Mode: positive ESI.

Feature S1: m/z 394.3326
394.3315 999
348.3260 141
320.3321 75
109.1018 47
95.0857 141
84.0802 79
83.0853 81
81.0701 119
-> Ion formula C24H44NO3+; adduct and structure open. It comes off at 17.6 min.
Assigned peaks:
- 81.0701 C6H9+
- 83.0853 C6H11+
- 84.0802 C5H10N+
- 95.0857 C7H11+
- 109.1018 C8H13+
- 320.3321 C22H42N+ loss of C2H2O3
- 348.3260 C23H42NO+ loss of CH2O2
- 394.3315 C24H44NO3+ precursor

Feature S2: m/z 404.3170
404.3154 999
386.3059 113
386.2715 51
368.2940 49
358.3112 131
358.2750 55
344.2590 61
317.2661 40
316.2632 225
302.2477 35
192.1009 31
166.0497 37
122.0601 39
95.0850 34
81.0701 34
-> Ion formula C25H42NO3+; adduct and structure open. It comes off at 17.6 min.
Assigned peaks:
- 81.0701 C6H9+
- 95.0850 C7H11+
- 122.0601 C7H8NO+
- 166.0497 C8H8NO3+
- 192.1009 C11H14NO2+
- 302.2477 C20H32NO+
- 316.2632 C21H34NO+ loss of C4H8O2
- 344.2590 C22H34NO2+ loss of C3H8O
- 358.2750 C23H36NO2+ loss of C2H6O
- 358.3112 C24H40NO+ loss of CH2O2
- 368.2940 C25H38NO+ loss of 2 H2O
- 386.3059 C25H40NO2+ loss of H2O
- 404.3154 C25H42NO3+ precursor

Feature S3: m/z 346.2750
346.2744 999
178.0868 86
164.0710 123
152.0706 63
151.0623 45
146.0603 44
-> Ion formula C22H36NO2+; adduct and structure open. It comes off at 17.9 min.
Assigned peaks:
- 146.0603 C9H8NO+
- 151.0623 C8H9NO2+•
- 152.0706 C8H10NO2+
- 164.0710 C9H10NO2+
- 178.0868 C10H12NO2+
- 346.2744 C22H36NO2+ precursor

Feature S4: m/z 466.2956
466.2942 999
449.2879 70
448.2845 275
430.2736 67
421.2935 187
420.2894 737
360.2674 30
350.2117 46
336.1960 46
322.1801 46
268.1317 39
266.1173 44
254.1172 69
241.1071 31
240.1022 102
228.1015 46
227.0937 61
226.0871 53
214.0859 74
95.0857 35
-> Ion formula C29H40NO4+; adduct and structure open. It comes off at 18.0 min.
Assigned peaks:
- 95.0857 C7H11+
- 214.0859 C13H12NO2+
- 226.0871 C14H12NO2+
- 228.1015 C14H14NO2+
- 240.1022 C15H14NO2+
- 254.1172 C16H16NO2+
- 266.1173 C17H16NO2+
- 322.1801 C21H24NO2+
- 336.1960 C22H26NO2+
- 350.2117 C23H28NO2+
- 360.2674 C26H34N+
- 420.2894 C28H38NO2+ loss of CH2O2
- 430.2736 C29H36NO2+ loss of 2 H2O
- 448.2845 C29H38NO3+ loss of H2O
- 466.2942 C29H40NO4+ precursor

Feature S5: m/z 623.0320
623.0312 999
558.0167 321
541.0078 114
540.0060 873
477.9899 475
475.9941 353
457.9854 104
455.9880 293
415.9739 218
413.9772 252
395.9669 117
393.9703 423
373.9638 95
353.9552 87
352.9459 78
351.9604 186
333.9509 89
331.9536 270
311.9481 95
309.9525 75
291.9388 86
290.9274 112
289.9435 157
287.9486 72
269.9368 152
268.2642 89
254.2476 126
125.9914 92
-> No confident match or formula. It comes off at 18.0 min.

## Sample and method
Species: Pseudoalteromonas
Acquired on: impact II
Material: bacterial culture from coral isolate
Extract: fresh (wet) material
